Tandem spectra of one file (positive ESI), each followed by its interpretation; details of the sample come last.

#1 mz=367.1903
strong (>30%): 283.1330 [C18H19O3+ loss of C5H8O] 349.1798 [C23H25O3+ loss of H2O] 367.1920 [C23H27O4+ (precursor)]
medium (5-30%): 69.0701 [C5H9+] 81.0700 [C6H9+] 187.0762 [C12H11O2+] 225.1317 253.1227 [C17H17O2+] 265.1225 [C18H17O2+] 269.1159 271.1325 [C17H19O3+ loss of C6H8O] 321.1856 [C22H25O2+ loss of CH2O2] 331.1656 339.1962 [C22H27O3+ loss of CO]
Result: Composition C23H27O4+; not identified further. Confidence 0.99. It comes off at 10.6 min. Collision energy 32.

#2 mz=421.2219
strong (>30%): 283.1328 349.1801 [C23H25O3+ loss of H8O4] 367.1903 [C23H27O4+ loss of 3 H2O] 385.2016 [C23H29O5+ loss of 2 H2O] 389.1601
medium (5-30%): 69.0700 [C5H9+] 81.0699 [C6H9+] 187.0759 [C12H11O2+] 253.1225 265.1214 269.1147 271.1331 [C17H19O3+] 321.1851 [C22H25O2+] 371.1516
Result: Composition C23H33O7+; not identified further. Confidence 0.93. It comes off at 10.6 min. Collision energy 32.

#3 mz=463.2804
strong (>30%): 463.2819 [C25H39N2O6+ (precursor)]
medium (5-30%): 130.0497 [C5H8NO3+] 157.1014 [C12H13+] 199.1117 [C14H15O+] 217.1225 [C14H17O2+] 219.0887 [C12H13NO3+•] 220.0964 [C12H14NO3+] 234.1491 [C14H20NO2+] 236.1144 346.1632 363.1903 [C19H27N2O5+]
weak (<5%): 155.0854 [C12H11+] 171.1160 [C13H15+] 174.0919 [C11H12NO+]
Result: Formula only (level 4): C25H38N2O6, [M+H]+. It comes off at 10.6 min. Collision energy 32.

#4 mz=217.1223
strong (>30%): 199.1119 [C14H15O+ loss of H2O] 217.1235 [C14H17O2+ (precursor)]
medium (5-30%): 99.0805 [C6H11O+] 105.0700 [C8H9+] 109.0650 [C7H9O+] 121.0650 [C8H9O+ loss of C6H8O] 123.0803 [C8H11O+ loss of C6H6O] 133.0650 [C9H9O+ loss of C5H8O] 143.0858 [C11H11+ loss of C3H6O2] 157.1012 [C12H13+ loss of C2H4O2] 171.1190 181.1010 [C14H13+ loss of 2 H2O] 189.0233 202.9669
Result: Composition C14H17O2+; not identified further. Confidence 1.00. It comes off at 10.5 min. Collision energy 32.

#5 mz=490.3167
strong (>30%): 490.3163 [C28H44NO6+ (precursor)]
medium (5-30%): 222.1491 [C13H20NO2+] 444.3123 [C27H42NO4+ loss of CH2O2] 472.3004
weak (<5%): 176.1444 [C12H18N+] 202.1606 208.1330 [C12H18NO2+] 209.1412 [C12H19NO2+•] 248.1659 260.1651 [C16H22NO2+] 302.2188 360.2184 [C21H30NO4+] 426.2997 [C27H40NO3+ loss of CH2O2 + H2O] 446.2915 [C26H40NO5+ loss of C2H4O]
Result: Composition C28H44NO6+; not identified further. Confidence 0.95. It comes off at 10.8 min. Collision energy 32.

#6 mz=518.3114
strong (>30%): 500.3009 [C29H42NO6+ loss of H2O]
medium (5-30%): 81.0699 [C6H9+] 121.1013 [C9H13+] 135.1170 [C10H15+] 146.0964 [C10H12N+] 172.0756 [C11H10NO+] 187.1481 [C14H19+] 192.1024 [C11H14NO2+] 218.0814 [C12H12NO3+] 263.2010 [C17H27O2+] 436.2848 [C28H38NO3+ loss of CH6O4] 454.2980 482.2910 [C29H40NO5+ loss of 2 H2O] 518.3156 [C29H44NO7+ (precursor)]
Result: Ion C29H44NO7+, likely [M+H]+ of C29H43NO7; structure open. Confidence 0.85. It comes off at 10.2 min. Collision energy 32.

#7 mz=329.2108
strong (>30%): 297.1845 [C20H25O2+ loss of CH4O] 329.2119 [C21H29O3+ (precursor)]
medium (5-30%): 85.0286 [C4H5O2+] 169.1011 [C13H13+] 171.1170 [C13H15+] 185.1329 [C14H17+] 195.1161 [C15H15+] 213.1276 [C15H17O+] 225.1663 237.1684 243.1783 269.1916 279.1757 311.2015 [C21H27O2+ loss of H2O]
Result: Composition C21H29O3+; not identified further. Confidence 1.00. It comes off at 10.4 min. Collision energy 32.
Chance of each structure for C21H32O5 [M+H-2H2O]+: CCC=CCC(O)C=CC1C(O)CC(=O)C1CC=CCCCC(=O)OC, p=0.14 | CCC=CC(O)CC=CC1C(O)CC(=O)C1CC=CCCCC(=O)OC, p=0.07 | none of these, p=0.79

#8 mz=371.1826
strong (>30%): 371.1826 [C20H28NaO5+ (precursor)]
weak (<5%): 159.0415 [C8H8NaO2+] 286.1181 [C15H19NaO4+•] 353.1709
Result: Composition C20H28NaO5+; not identified further. Confidence 0.90. It comes off at 10.2 min. Collision energy 32.

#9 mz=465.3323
strong (>30%): 71.0857 [C5H11+] 99.0805 [C6H11O+] 130.0502 [C5H8NO3+] 159.1169 [C12H15+] 169.1011 [C13H13+] 187.1120 [C13H15O+] 205.1228 [C13H17O2+] 301.2166 [C20H29O2+] 336.2531 [C20H34NO3+]
medium (5-30%): 84.0445 [C4H6NO+] 84.0809 [C5H10N+] 145.1011 [C11H13+] 419.2903 [C24H39N2O4+ loss of C2H6O] 448.2860
Result: Composition C26H45N2O5+; not identified further. Another ion of the same compound would help confirm this. Confidence 0.96. It comes off at 10.3 min. Collision energy 32.

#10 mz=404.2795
strong (>30%): 182.1541 [C11H20NO+] 404.2802 [C24H38NO4+ (precursor)]
medium (5-30%): 70.0653 [C4H8N+]
Result: Ion C24H38NO4+, likely [M+H]+ of C24H37NO4; structure open. Confidence 0.71. It comes off at 10.8 min. Collision energy 32.

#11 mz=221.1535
strong (>30%): 105.0700 [C8H9+] 119.0856 [C9H11+] 161.1324 [C12H17+ loss of C2H4O2] 165.0912 [C10H13O2+ loss of C4H8] 203.1429 [C14H19O+ loss of H2O] 221.1541 [C14H21O2+ (precursor)]
medium (5-30%): 91.0543 [C7H7+] 133.1008 [C10H13+ loss of C4H8O2] 147.0805 [C10H11O+ loss of C4H10O] 151.0753 [C9H11O2+ loss of C5H10] 159.1163 [C12H15+ loss of C2H6O2] 175.1473 [C13H19+ loss of CH2O2] 185.1325 [C14H17+ loss of 2 H2O] 193.1590 [C13H21O+ loss of CO]
Result: Composition C14H21O2+; not identified further. Confidence 1.00. It comes off at 10.1 min. Collision energy 32.

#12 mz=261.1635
strong (>30%): 261.1645 [C20H21+ (precursor)]
medium (5-30%): 205.1012 [C16H13+ loss of C4H8] 219.1167 [C17H15+ loss of C3H6] 233.1320 [C18H17+ loss of C2H4]
weak (<5%): 179.0849 [C14H11+ loss of C6H10] 181.1013 [C14H13+ loss of C6H8] 191.0854 [C15H11+ loss of C5H10] 193.1008 [C15H13+ loss of C5H8] 204.0928 [C16H12+•] 206.1084 [C16H14+•] 218.1100 [C17H14+•] 220.1245 [C17H16+•] 232.1245 [C18H16+•] 246.1399 [C19H18+•]
Result: Composition C20H21+; not identified further. Confidence 0.98. It comes off at 10.4 min. Collision energy 32.

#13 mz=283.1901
strong (>30%): 187.1479 [C14H19+ loss of C2H8O4] 247.1693 [C16H23O2+ loss of 2 H2O]
medium (5-30%): 117.0703 [C9H9+] 131.0855 [C10H11+] 145.1010 [C11H13+] 149.0970 [C10H13O+] 161.1327 [C12H17+] 177.0919 185.1312 201.1632 [C15H21+ loss of CH6O4] 219.1750 [C15H23O+ loss of CH2O2 + H2O] 221.1530 [C14H21O2+ loss of C2H6O2] 229.1584 [C16H21O+ loss of 3 H2O] 265.1793 [C16H25O3+ loss of H2O]
Result: Composition C16H27O4+; not identified further. Confidence 0.99. It comes off at 10.1 min. Collision energy 32.

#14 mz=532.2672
strong (>30%): 378.2637 [C22H36NO4+] 532.2672 [C25H43NO9P+ (precursor)]
medium (5-30%): 134.0965 [C9H12N+] 138.0914 [C8H12NO+] 152.1071 [C9H14NO+] 342.2437 [C22H32NO2+] 360.2533 [C22H34NO3+] 440.2177 458.2300 [C22H37NO7P+ loss of C3H6O2] 514.2540
weak (<5%): 120.0810 160.1118 379.2679
Result: C25H43NO9P+ fits the precursor and fragments; [M+H]+ of C25H42NO9P. Structure not assigned. It comes off at 10.1 min. Collision energy 32.

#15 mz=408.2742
strong (>30%): 408.2737 [C23H38NO5+ (precursor)]
medium (5-30%): 362.2686 [C22H36NO3+ loss of CH2O2]
weak (<5%): 71.0853 [C5H11+] 72.0805 [C4H10N+] 99.0803 [C6H11O+] 131.0856 [C10H11+] 159.1168 [C12H15+] 208.1339 [C12H18NO2+] 236.1672 248.1647 [C15H22NO2+] 294.1709 [C16H24NO4+] 319.2257 344.2575 [C22H34NO2+ loss of CH2O2 + H2O] 390.2616
Result: Ion C23H38NO5+, likely [M+H]+ of C23H37NO5; structure open. Confidence 0.86. It comes off at 10.6 min. Collision energy 32.

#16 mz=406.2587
strong (>30%): 406.2577 [C23H36NO5+ (precursor)]
medium (5-30%): 166.0867 [C9H12NO2+] 180.1021 [C10H14NO2+]
weak (<5%): 71.0856 [C5H11+] 99.0801 [C6H11O+] 120.0809 [C8H10N+] 134.0966 [C9H12N+] 234.1505 246.1483 [C15H20NO2+] 342.2426 [C22H32NO2+ loss of CH2O2 + H2O] 360.2549 [C22H34NO3+ loss of CH2O2] 374.1874 388.1325 388.2475 [C23H34NO4+ loss of H2O]
Result: Best ion formula, uncertain: C23H36NO5+. Confidence 0.70. It comes off at 10.6 min. Collision energy 32.

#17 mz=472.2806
strong (>30%): 95.0605 [C5H7N2+] 122.0714 [C6H8N3+] 138.1026 [C7H12N3+] 164.0818 [C8H10N3O+] 428.2906 [C25H38N3O3+ loss of CO2] 472.2791 [C26H38N3O5+ (precursor)]
medium (5-30%): 82.0526 110.0711 [C5H8N3+] 112.0869 [C5H10N3+] 136.0874 [C7H10N3+] 137.0946 [C7H11N3+•] 182.0922 [C8H12N3O2+] 301.2147 [C18H27N3O+•] 410.2799 [C25H36N3O2+ loss of CH2O3]
Result: Composition C26H38N3O5+; not identified further. Another ion of the same compound would help confirm this. Confidence 0.98. It comes off at 10.2 min. Collision energy 32.

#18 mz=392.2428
strong (>30%): 392.2430 [C22H34NO5+ (precursor)]
medium (5-30%): 152.0707 [C8H10NO2+] 166.0864 [C9H12NO2+] 374.2342 [C22H32NO4+ loss of H2O]
weak (<5%): 71.0856 [C5H11+] 99.0805 [C6H11O+] 146.0967 [C10H12N+] 151.0630 [C8H9NO2+•] 192.1019 [C11H14NO2+] 214.1231 [C14H16NO+] 232.1318 278.1345 328.2253 346.2376 [C21H32NO3+ loss of CH2O2]
Result: Composition C22H34NO5+; not identified further. Confidence 1.00. It comes off at 10.3 min. Collision energy 32.

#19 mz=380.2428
strong (>30%): 280.1907 [C16H26NO3+] 316.2273 [C20H30NO2+ loss of CH2O2 + H2O] 334.2382 [C20H32NO3+ loss of CH2O2] 362.2316 [C21H32NO4+ loss of H2O]
medium (5-30%): 148.0757 [C9H10NO+] 151.0990 152.1074 [C9H14NO+] 160.1117 [C11H14N+] 180.1017 [C10H14NO2+] 202.1225 [C13H16NO+] 220.1332 [C13H18NO2+] 262.1793
weak (<5%): 105.0701 [C8H9+] 344.2216 [C21H30NO3+ loss of 2 H2O]
Result: Ion C21H34NO5+, likely [M+H]+ of C21H33NO5; structure open. Confidence 0.93. It comes off at 10.1 min. Collision energy 32.

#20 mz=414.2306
strong (>30%): 148.0428 [C5H10NO2S+] 275.2007 [C18H27O2+]
medium (5-30%): 88.0399 [C3H6NO2+] 102.0372 [C4H8NS+] 119.0857 [C9H11+] 131.0161 [C5H7O2S+] 131.0859 [C10H11+] 132.0115 [C4H6NO2S+] 133.1014 [C10H13+] 231.1745 [C16H23O+] 249.1846 [C16H25O2+] 257.1896 [C18H25O+] 396.2224 414.2325 [C21H36NO5S+ (precursor)]
Result: Ion C21H36NO5S+, likely [M+H]+ of C21H35NO5S; structure open. Confidence 0.93. It comes off at 10.6 min. Collision energy 32.

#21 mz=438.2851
strong (>30%): 438.2856 [C24H40NO6+ (precursor)]
medium (5-30%): 348.2530 [C21H34NO3+ loss of C3H6O3] 392.2798 [C23H38NO4+ loss of CH2O2] 394.2589 [C22H36NO5+ loss of C2H4O]
weak (<5%): 71.0857 [C5H11+] 99.0806 [C6H11O+] 159.1173 [C12H15+] 234.1487 [C14H20NO2+] 236.1651 [C14H22NO2+] 280.1551 [C15H22NO4+] 330.2419 [C21H32NO2+] 374.2679 [C23H36NO3+ loss of CH2O2 + H2O] 376.2489 [C22H34NO4+ loss of C2H6O2] 420.2751 [C24H38NO5+ loss of H2O]
Result: Composition C24H40NO6+; not identified further. Likely class: Carboxylic acids and derivatives. Confidence 0.98. It comes off at 10.5 min. Collision energy 32.

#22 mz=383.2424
strong (>30%): 297.1844 [C20H25O2+ loss of CH10O4] 315.1953 [C20H27O3+ loss of CH8O3] 333.2058 [C20H29O4+ loss of CH6O2]
medium (5-30%): 83.0852 [C6H11+] 93.0702 [C7H9+] 111.0803 [C7H11O+] 185.0974 187.1124 [C13H15O+] 201.1290 205.1238 217.1231 231.1344 279.1745 [C20H23O+] 351.2171 [C20H31O5+ loss of CH4O]
Result: Best ion formula, uncertain: C21H35O6+. Confidence 0.81. It comes off at 10.4 min. Collision energy 32.

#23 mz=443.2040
strong (>30%): 443.2039 [C23H32NaO7+ (precursor)]
weak (<5%): 201.0531 [C10H10NaO3+] 425.1965
Result: Composition C23H32NaO7+; not identified further. Confidence 0.98. It comes off at 10.6 min. Collision energy 32.

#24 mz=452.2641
strong (>30%): 452.2657 [C24H38NO7+ (precursor)]
medium (5-30%): 388.2481 [C23H34NO4+ loss of CH2O2 + H2O] 406.2582 [C23H36NO5+ loss of CH2O2] 434.2545 [C24H36NO6+ loss of H2O]
weak (<5%): 71.0854 [C5H11+] 99.0803 [C6H11O+] 124.0391 [C6H6NO2+] 159.1169 [C12H15+] 205.1234 [C13H17O2+] 236.1650 [C14H22NO2+] 344.2589 [C22H34NO2+] 362.2682 [C22H36NO3+ loss of C2H2O4] 370.2399 371.1509
Result: Best ion formula, uncertain: C24H38NO7+. Confidence 0.90. It comes off at 10.3 min. Collision energy 32.

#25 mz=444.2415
strong (>30%): 426.2308 [C22H36NO5S+ loss of H2O]
medium (5-30%): 398.2357 [C21H36NO4S+ loss of CH2O2]
weak (<5%): 159.1171 216.0685 284.1313 318.2422 378.2634 408.2192 426.3339
Result: Composition C22H38NO6S+; not identified further. Confidence 0.96. It comes off at 10.5 min. Collision energy 32.

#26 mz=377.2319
strong (>30%): 323.2005 [C22H27O2+ loss of 3 H2O] 341.2112 [C22H29O3+ loss of 2 H2O] 359.2228 [C22H31O4+ loss of H2O]
medium (5-30%): 81.0701 [C6H9+] 95.0857 [C7H11+] 99.0805 [C6H11O+] 171.0803 [C12H11O+] 185.0954 [C13H13O+] 213.1258 231.1378 [C15H19O2+] 299.2060 305.1887 313.2182 377.2364 [C22H33O5+ (precursor)]
Result: Composition C22H33O5+; not identified further. Confidence 1.00. It comes off at 10.1 min. Collision energy 32.

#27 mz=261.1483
strong (>30%): 133.0650 [C9H9O+] 215.1428 225.1272 [C16H17O+ loss of 2 H2O] 243.1374 [C16H19O2+ loss of H2O]
medium (5-30%): 105.0701 [C8H9+] 131.0499 [C9H7O+] 131.0858 [C10H11+] 135.0804 [C9H11O+] 145.0651 [C10H9O+] 147.0798 [C10H11O+] 159.0799 [C11H11O+] 163.0754 201.1264 233.1543
Result: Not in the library, but it fragments like Kahweol (CC12C=Cc3occc3C1CCC13CC(CCC12)C(O)(CO)C3) offset by -54.0470 = -C4H6. So [M+H]+ of C16H20O3. The scaffold is a hypothesis. It comes off at 10.8 min. Collision energy 32.

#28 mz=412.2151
strong (>30%): 148.0429 [C5H10NO2S+] 273.1849 [C18H25O2+] 412.2169 [C21H34NO5S+ (precursor)]
medium (5-30%): 102.0372 [C4H8NS+] 117.0701 [C9H9+] 129.0700 [C10H9+] 131.0159 [C5H7O2S+] 131.0856 [C10H11+] 143.0855 [C11H11+] 157.1014 [C12H13+] 187.1477 [C14H19+] 213.1642 [C16H21+] 247.1697 [C16H23O2+] 394.2057 [C21H32NO4S+ loss of H2O]
Result: Composition C21H34NO5S+; not identified further. Confidence 0.99. It comes off at 10.8 min. Collision energy 32.

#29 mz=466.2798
strong (>30%): 466.2803 [C25H40NO7+ (precursor)]
medium (5-30%): 420.2743 [C24H38NO5+ loss of CH2O2]
weak (<5%): 71.0857 [C5H11+] 99.0803 [C6H11O+] 145.1012 [C11H13+] 159.1167 [C12H15+] 169.1007 [C13H13+] 187.1121 [C13H15O+] 205.1223 [C13H17O2+] 222.1496 [C13H20NO2+] 236.1651 [C14H22NO2+] 301.2163 [C20H29O2+] 336.2529 [C20H34NO3+] 448.2673
Result: Composition C25H40NO7+; not identified further. Confidence 0.98. It comes off at 10.4 min. Collision energy 32.

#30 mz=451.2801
strong (>30%): 451.2804 [C24H39N2O6+ (precursor)]
medium (5-30%): 336.2533 [C20H34NO3+] 388.2480 [C23H34NO4+ loss of CH5NO2] 434.2540 [C24H36NO6+ loss of NH3]
weak (<5%): 87.0554 [C3H7N2O+] 124.0395 [C6H6NO2+] 159.1170 [C12H15+] 236.1633 348.2519 362.2689 [C22H36NO3+ loss of C2H3NO3] 405.2737 [C23H37N2O4+ loss of CH2O2] 406.2590 [C23H36NO5+ loss of CH3NO] 407.2897 [C23H39N2O4+ loss of CO2] 433.2741
Result: Ion C24H39N2O6+, likely [M+H]+ of C24H38N2O6; structure open. Confidence 0.81. It comes off at 10.1 min. Collision energy 32.
Chance of each structure for C24H38N2O6 [M+H]+: CCCCCC(=O)C=CC1CCC(=O)C1CCCCCCC(=O)NC(CC(N)=O)C(=O)O (in silico), p=0.14 | none of these, p=0.86

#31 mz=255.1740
strong (>30%): 143.0855 [C11H11+] 159.0807 [C11H11O+ loss of C7H12] 171.0812 [C12H11O+ loss of C6H12] 195.1167 [C15H15+ loss of C3H8O] 237.1239
medium (5-30%): 129.0700 [C10H9+] 147.0804 [C10H11O+] 167.0858 [C13H11+ loss of C5H12O] 171.1165 [C13H15+ loss of C5H8O] 181.1010 [C14H13+ loss of C4H10O] 209.1329 [C16H17+ loss of C2H6O] 213.1279 [C15H17O+ loss of C3H6] 219.1165 227.1438 [C16H19O+ loss of C2H4]
Result: Composition C18H23O+; not identified further. Another ion of the same compound would help confirm this. Confidence 0.92. It comes off at 10.4 min. Collision energy 32.

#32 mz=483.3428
strong (>30%): 84.0809 [C5H10N+] 465.3325 [C26H45N2O5+ loss of H2O]
medium (5-30%): 67.0544 [C5H7+] 81.0700 [C6H9+] 95.0856 [C7H11+] 112.1118 [C7H14N+] 128.0712 [C6H10NO2+] 140.0706 [C7H10NO2+] 404.3157 [C25H42NO3+ loss of CH5NO3] 421.3434 [C25H45N2O3+ loss of CH2O3] 447.3216 [C26H43N2O4+ loss of 2 H2O] 448.3058 [C26H42NO5+ loss of H2O + NH3] 483.3488 [C26H47N2O6+ (precursor)]
weak (<5%): 265.2159 [C17H29O2+]
Result: Composition C26H47N2O6+; not identified further. Confidence 0.98. It comes off at 10.3 min. Collision energy 32.

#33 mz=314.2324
strong (>30%): 85.0285 [C4H5O2+] 314.2329 [C17H32NO4+ (precursor)]
medium (5-30%): 60.0811 [C3H10N+] 135.1167 [C10H15+] 153.1276 [C10H17O+] 185.0966 255.1594 [C14H23O4+ loss of C3H9N] 297.1848
weak (<5%): 69.0702 [C5H9+] 144.1016 201.1273 [C14H17O+] 213.1278 231.1385 279.1743
Result: [M+H]+ of CAR 10:1, C17H31NO4 (rule-based lipid annotation). It comes off at 10.6 min. Collision energy 32.

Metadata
Organism: Homo sapiens
Acquired on: Thermo Q Exactive HF-X Orbitrap
Preparation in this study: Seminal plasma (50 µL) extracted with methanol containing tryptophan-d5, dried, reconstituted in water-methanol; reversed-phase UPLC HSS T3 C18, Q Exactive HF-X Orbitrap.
Birth outcome: Live birth
Material: seminal plasma
Clinical group: normal semen quality
Run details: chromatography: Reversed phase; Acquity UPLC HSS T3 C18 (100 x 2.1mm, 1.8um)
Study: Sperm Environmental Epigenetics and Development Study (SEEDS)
